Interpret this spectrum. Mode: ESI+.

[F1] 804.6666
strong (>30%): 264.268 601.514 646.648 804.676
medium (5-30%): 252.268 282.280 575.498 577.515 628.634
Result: Unassigned. RT 9.1 min.

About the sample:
Organism: Rattus norvegicus
Preparation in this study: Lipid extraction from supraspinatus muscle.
Sample metadata: health: rotator cuff tear; setting: right shoulder; material: supraspinatus muscle; time: 60 days after surgery
Project: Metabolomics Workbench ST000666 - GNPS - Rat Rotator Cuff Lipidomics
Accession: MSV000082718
